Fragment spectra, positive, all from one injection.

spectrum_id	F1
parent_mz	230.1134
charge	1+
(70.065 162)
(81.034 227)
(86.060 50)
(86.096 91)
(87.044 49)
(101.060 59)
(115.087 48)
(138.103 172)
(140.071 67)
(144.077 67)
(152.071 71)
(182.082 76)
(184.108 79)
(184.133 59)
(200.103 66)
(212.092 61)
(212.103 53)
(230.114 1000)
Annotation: Main product ions: 138.103 C7H12N3+, 81.034 C5H5O+. C9H16N3O4+; most likely C9H15N3O4 as [M+H]+. No structure assigned. Confidence 0.83. Retention 0.4 min.

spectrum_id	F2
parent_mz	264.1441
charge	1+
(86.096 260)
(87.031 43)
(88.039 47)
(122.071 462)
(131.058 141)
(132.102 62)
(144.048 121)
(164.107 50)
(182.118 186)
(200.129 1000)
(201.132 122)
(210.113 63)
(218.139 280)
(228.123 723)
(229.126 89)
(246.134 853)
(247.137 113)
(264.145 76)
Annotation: C11H22NO6+; most likely C11H21NO6 as [M+H]+. No structure assigned. Confidence 0.98. Retention 0.4 min.

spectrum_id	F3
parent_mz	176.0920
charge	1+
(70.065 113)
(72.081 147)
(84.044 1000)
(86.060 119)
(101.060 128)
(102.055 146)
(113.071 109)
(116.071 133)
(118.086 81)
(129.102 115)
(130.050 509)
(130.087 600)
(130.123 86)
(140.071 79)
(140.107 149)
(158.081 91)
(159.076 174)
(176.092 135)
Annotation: Main product ions: 130.087 C6H12NO2+, 130.050 C5H8NO3+, 116.071 C5H10NO2+, 102.055 C4H8NO2+, 84.044 C4H6NO+, 72.081 C4H10N+. C7H14NO4+; most likely C7H13NO4 as [M+H]+. No structure assigned. Class: Carboxylic acids and derivatives. Confidence 0.97. Retention 0.4 min.
Candidates for C7H13NO4 [M+H]+, with the chance of each: Poly(gamma-ethyl L-glutamate), CCOC(=O)CCC(N)C(=O)O: 0.48; not listed: 0.52

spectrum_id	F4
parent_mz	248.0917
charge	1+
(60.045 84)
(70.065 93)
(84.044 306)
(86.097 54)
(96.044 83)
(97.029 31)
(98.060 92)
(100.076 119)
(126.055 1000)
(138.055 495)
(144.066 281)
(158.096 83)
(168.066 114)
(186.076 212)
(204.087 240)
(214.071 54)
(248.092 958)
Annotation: Peaks explained: 144.066 C6H10NO3+, 138.055 C7H8NO2+, 126.055 C6H8NO2+, 84.044 C4H6NO+. Best ion formula, uncertain: C13H14NO4+. Confidence 0.76. Retention 0.4 min.

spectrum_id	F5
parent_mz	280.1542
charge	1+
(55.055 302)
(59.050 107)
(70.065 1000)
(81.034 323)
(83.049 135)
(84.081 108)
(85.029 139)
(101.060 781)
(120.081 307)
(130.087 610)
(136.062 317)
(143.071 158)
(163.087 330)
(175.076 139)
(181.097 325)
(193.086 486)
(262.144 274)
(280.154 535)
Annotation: Fragment formulas: 101.060 C5H9O2+, 70.065 C4H8N+. The ion is C15H22NO4+. Confidence 0.99. Retention 0.5 min.

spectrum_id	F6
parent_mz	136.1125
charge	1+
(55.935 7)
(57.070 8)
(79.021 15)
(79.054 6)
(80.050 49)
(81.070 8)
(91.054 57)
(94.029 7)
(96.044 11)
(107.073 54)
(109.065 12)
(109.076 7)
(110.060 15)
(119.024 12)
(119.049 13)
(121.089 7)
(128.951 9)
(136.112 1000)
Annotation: Main product ions: 91.054 C7H7+, 81.070 C6H9+, 80.050 C5H6N+, 57.070 C4H9+. The ion is C9H14N+. Confidence 0.97. Retention 0.5 min.

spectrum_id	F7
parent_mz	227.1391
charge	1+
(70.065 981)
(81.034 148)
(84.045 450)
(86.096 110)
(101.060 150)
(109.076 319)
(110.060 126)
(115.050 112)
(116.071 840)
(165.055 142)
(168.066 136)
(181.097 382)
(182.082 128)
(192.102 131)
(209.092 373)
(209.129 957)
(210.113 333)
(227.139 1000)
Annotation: C11H19N2O3+; most likely C11H18N2O3 as [M+H]+. No structure assigned. Confidence 0.82. Retention 0.5 min.

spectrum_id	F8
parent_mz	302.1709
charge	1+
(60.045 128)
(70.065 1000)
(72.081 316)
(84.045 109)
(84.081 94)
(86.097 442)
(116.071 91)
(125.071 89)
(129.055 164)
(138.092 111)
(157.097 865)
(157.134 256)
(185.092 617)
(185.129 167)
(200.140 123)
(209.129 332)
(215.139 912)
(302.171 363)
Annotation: Fragments: 215.139 C10H19N2O3+, 209.129 C11H17N2O2+, 185.092 C8H13N2O3+, 157.097 C7H13N2O2+, 86.097 C5H12N+, 70.065 C4H8N+. C13H24N3O5+; most likely C13H23N3O5 as [M+H]+. No structure assigned. Confidence 0.93. Retention 0.5 min.
Candidates for C13H23N3O5 [M+H]+, with the chance of each: Ser-Pro-Val, CC(C)C(NC(=O)C1CCCN1C(=O)C(N)CO)C(=O)O: 0.09; Pro-Ser-Val, CC(C)C(NC(=O)C(CO)NC(=O)C1CCCN1)C(=O)O: 0.05; not listed: 0.86

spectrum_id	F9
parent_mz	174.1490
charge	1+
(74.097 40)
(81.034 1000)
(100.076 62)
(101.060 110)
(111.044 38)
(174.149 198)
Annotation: Fragments: 101.060 C5H9O2+, 81.034 C5H5O+. The ion is C9H20NO2+. Confidence 0.99. Retention 0.5 min.

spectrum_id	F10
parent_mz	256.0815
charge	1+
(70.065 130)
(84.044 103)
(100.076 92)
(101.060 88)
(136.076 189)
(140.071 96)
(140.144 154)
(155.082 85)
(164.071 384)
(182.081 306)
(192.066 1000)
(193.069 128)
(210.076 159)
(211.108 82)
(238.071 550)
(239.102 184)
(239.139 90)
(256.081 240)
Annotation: Main product ions: 238.071 C11H12NO5+, 210.076 C10H12NO4+, 192.066 C10H10NO3+, 182.081 C9H12NO3+, 164.071 C9H10NO2+, 136.076 C8H10NO+. C11H14NO6+; most likely C11H13NO6 as [M+H]+. No structure assigned. Class: Carboxylic acids and derivatives. Confidence 0.95. Retention 0.5 min.
Candidates for C11H13NO6 [M+H]+, with the chance of each: 2-(3,4-dimethyl-2,5-dioxopyrrol-1-yl)pentanedioic acid, CC1=C(C)C(=O)N(C(CCC(=O)O)C(=O)O)C1=O: 0.11; not listed: 0.89

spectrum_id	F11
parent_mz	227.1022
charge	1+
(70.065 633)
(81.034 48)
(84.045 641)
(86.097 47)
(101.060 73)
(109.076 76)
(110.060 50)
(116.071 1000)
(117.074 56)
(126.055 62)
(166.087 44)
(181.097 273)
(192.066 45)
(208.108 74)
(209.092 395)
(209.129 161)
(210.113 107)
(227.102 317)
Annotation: C10H15N2O4+; most likely C10H14N2O4 as [M+H]+. No structure assigned. Class: Carboxylic acids and derivatives. Confidence 0.94. Retention 0.5 min.

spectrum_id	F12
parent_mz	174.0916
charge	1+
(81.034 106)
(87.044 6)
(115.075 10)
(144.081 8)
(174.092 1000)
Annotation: Fragment formulas: 144.081 C10H10N+, 81.034 C5H5O+. The ion is C11H12NO+. Confidence 0.96. Retention 0.6 min.

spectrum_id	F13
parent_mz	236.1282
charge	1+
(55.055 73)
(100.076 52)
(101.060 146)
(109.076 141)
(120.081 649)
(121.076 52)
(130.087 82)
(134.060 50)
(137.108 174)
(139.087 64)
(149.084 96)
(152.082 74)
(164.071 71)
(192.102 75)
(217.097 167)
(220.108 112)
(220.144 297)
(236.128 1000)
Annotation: Fragment formulas: 130.087 C6H12NO2+, 120.081 C8H10N+, 101.060 C5H9O2+. C13H18NO3+; most likely C13H17NO3 as [M+H]+. No structure assigned. Confidence 0.92. Retention 0.6 min.

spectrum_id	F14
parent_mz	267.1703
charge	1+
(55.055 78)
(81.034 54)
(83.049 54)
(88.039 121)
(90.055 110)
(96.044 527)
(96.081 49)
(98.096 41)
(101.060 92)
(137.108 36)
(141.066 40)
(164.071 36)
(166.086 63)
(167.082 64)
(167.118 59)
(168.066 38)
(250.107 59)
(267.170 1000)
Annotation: Fragments: 167.082 C8H11N2O2+, 101.060 C5H9O2+, 96.044 C5H6NO+, 90.055 C3H8NO2+, 88.039 C3H6NO2+, 55.055 C4H7+. Best ion formula, uncertain: C14H23N2O3+. Confidence 0.78. Retention 0.6 min.

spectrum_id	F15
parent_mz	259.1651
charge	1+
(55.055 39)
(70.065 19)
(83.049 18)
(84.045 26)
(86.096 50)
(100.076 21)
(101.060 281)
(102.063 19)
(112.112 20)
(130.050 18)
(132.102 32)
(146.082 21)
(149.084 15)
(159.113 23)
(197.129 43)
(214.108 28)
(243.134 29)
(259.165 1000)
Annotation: Peaks explained: 197.129 C10H17N2O2+, 101.060 C5H9O2+, 86.096 C5H12N+, 55.055 C4H7+. The ion is C12H23N2O4+. Class: Carboxylic acids and derivatives. Confidence 0.93. Retention 0.7 min.

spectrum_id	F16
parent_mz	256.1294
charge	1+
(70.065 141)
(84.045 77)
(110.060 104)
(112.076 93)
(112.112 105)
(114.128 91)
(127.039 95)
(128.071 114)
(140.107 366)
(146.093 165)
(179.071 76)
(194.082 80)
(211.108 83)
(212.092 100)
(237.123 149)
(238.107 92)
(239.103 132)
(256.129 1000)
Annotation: Fragment formulas: 146.093 C5H12N3O2+, 140.107 C8H14NO+. The ion is C11H18N3O4+. Confidence 0.97. Retention 0.7 min.

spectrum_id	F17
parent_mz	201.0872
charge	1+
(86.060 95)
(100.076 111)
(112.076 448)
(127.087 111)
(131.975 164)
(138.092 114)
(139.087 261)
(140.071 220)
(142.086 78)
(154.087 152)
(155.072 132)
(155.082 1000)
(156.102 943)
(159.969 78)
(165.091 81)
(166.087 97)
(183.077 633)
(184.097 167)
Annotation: Fragment formulas: 183.077 C8H11N2O3+, 155.082 C7H11N2O2+, 112.076 C6H10NO+. C8H13N2O4+; most likely C8H12N2O4 as [M+H]+. No structure assigned. Confidence 0.92. Retention 0.8 min.

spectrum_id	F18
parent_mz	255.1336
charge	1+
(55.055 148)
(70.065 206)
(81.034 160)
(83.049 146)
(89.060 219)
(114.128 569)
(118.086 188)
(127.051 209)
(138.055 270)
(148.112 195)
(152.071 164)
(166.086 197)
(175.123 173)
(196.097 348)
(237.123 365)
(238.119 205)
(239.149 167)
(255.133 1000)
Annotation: C12H19N2O4+; most likely C12H18N2O4 as [M+H]+. No structure assigned. Confidence 0.78. Retention 0.8 min.

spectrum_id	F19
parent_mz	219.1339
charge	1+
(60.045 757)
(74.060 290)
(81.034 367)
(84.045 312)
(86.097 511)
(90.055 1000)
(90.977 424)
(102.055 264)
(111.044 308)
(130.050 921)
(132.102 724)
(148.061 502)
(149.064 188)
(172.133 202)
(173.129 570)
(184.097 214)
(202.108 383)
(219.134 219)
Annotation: Assigned ions: 130.050 C5H8NO3+, 90.055 C3H8NO2+. C9H19N2O4+; most likely C9H18N2O4 as [M+H]+. No structure assigned. Class: Carboxylic acids and derivatives. Confidence 0.97. Retention 0.8 min.

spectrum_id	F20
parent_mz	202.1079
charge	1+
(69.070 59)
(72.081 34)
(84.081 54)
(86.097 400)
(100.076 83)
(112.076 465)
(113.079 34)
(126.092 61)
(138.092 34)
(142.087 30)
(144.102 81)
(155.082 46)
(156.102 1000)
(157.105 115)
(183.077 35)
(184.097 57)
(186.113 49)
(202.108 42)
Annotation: Fragments: 156.102 C8H14NO2+, 112.076 C6H10NO+, 86.097 C5H12N+. The ion is C9H16NO4+. Class: Carboxylic acids and derivatives. Confidence 0.99. Retention 0.8 min.

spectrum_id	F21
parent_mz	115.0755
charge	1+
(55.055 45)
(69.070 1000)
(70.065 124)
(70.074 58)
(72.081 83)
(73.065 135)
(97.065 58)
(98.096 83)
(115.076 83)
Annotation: Fragment formulas: 97.065 C6H9O+, 73.065 C4H9O+, 69.070 C5H9+, 55.055 C4H7+. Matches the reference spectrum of Gamma-Caprolactone. Formula C6H10O2, ion [M+H]+, structure CCC1CCC(=O)O1. Belongs to Lactones. Retention 0.8 min.

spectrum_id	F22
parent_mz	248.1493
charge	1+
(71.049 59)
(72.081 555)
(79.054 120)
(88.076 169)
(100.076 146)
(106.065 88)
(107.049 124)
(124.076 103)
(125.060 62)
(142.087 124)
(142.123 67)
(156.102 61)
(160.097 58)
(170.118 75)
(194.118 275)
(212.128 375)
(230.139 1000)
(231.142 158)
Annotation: Assigned ions: 230.139 C11H20NO4+, 212.128 C11H18NO3+, 194.118 C11H16NO2+, 100.076 C5H10NO+, 88.076 C4H10NO+, 72.081 C4H10N+. C11H22NO5+; most likely C11H21NO5 as [M+H]+. No structure assigned. Confidence 0.98. Retention 0.8 min.

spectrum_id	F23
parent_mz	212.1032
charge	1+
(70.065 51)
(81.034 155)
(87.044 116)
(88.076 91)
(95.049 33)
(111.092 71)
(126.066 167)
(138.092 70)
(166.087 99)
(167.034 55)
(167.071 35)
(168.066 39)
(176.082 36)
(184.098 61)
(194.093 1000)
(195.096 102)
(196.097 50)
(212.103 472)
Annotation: Main product ions: 194.093 C9H12N3O2+, 126.066 C5H8N3O+. C9H14N3O3+; most likely C9H13N3O3 as [M+H]+. No structure assigned. Class: Carboxylic acids and derivatives. Confidence 0.95. Retention 0.9 min.

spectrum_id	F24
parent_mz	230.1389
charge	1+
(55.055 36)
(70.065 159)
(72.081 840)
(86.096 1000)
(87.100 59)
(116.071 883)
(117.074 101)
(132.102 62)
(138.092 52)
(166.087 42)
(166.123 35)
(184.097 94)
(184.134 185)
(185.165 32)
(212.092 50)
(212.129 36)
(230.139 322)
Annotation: The ion is C11H20NO4+. Class: Carboxylic acids and derivatives. Confidence 1.00. May be an in-source fragment of F22. Retention 0.9 min.

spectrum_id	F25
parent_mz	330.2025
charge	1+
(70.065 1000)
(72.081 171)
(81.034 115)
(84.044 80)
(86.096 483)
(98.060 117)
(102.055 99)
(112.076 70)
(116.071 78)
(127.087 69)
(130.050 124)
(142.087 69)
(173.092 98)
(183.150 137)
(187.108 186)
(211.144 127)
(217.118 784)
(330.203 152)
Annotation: Peaks explained: 217.118 C9H17N2O4+, 70.065 C4H8N+. C15H28N3O5+; most likely C15H27N3O5 as [M+H]+. No structure assigned. Confidence 0.91. Retention 0.9 min.
Candidates for C15H27N3O5 [M+H]+, with the chance of each: Ile-Pro-Thr, CCC(C)C(N)C(=O)N1CCCC1C(=O)NC(C(=O)O)C(C)O: 0.09; Leu-Pro-Thr, CC(C)CC(N)C(=O)N1CCCC1C(=O)NC(C(=O)O)C(C)O: 0.06; not listed: 0.85

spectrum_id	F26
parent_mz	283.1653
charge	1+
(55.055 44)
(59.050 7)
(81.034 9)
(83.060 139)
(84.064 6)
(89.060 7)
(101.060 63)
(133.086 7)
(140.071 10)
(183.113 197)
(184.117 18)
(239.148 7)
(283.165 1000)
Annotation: Peaks explained: 183.113 C9H15N2O2+, 101.060 C5H9O2+, 83.060 C4H7N2+. Best ion formula, uncertain: C14H23N2O4+. Confidence 0.62. Retention 1.0 min.
Candidates for C14H23N2O4 [M]+, with the chance of each: Cc1n(CCCCC(=O)O)cc[n+]1CCCCC(=O)O (in silico): 0.16; not listed: 0.84

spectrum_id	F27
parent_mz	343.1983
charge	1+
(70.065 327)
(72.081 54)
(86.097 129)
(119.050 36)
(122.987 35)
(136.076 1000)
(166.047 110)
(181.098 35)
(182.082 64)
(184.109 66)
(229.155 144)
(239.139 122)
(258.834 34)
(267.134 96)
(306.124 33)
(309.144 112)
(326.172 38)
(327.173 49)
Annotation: Fragments: 229.155 C11H21N2O3+, 136.076 C8H10NO+, 86.097 C5H12N+, 70.065 C4H8N+. C15H27N4O5+; most likely C15H26N4O5 as [M+H]+. No structure assigned. Confidence 0.96. Retention 1.0 min.

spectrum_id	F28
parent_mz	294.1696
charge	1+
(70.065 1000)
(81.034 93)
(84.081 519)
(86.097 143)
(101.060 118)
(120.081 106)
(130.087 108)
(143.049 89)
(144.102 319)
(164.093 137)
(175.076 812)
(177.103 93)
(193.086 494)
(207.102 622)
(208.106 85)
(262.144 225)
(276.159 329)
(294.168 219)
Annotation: Fragments: 207.102 C12H15O3+, 175.076 C11H11O2+, 84.081 C5H10N+, 70.065 C4H8N+. The ion is C16H24NO4+. Confidence 0.99. Retention 1.0 min.

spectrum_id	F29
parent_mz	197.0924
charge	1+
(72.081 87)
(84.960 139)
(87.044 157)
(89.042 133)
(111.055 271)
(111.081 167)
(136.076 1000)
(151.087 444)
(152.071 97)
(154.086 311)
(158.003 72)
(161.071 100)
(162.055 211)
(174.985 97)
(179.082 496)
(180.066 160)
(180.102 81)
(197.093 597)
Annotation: Main product ions: 179.082 C9H11N2O2+, 162.055 C9H8NO2+, 154.086 C8H12NO2+, 151.087 C8H11N2O+, 136.076 C8H10NO+, 111.055 C5H7N2O+. The ion is C9H13N2O3+. Confidence 0.93. Retention 1.0 min.

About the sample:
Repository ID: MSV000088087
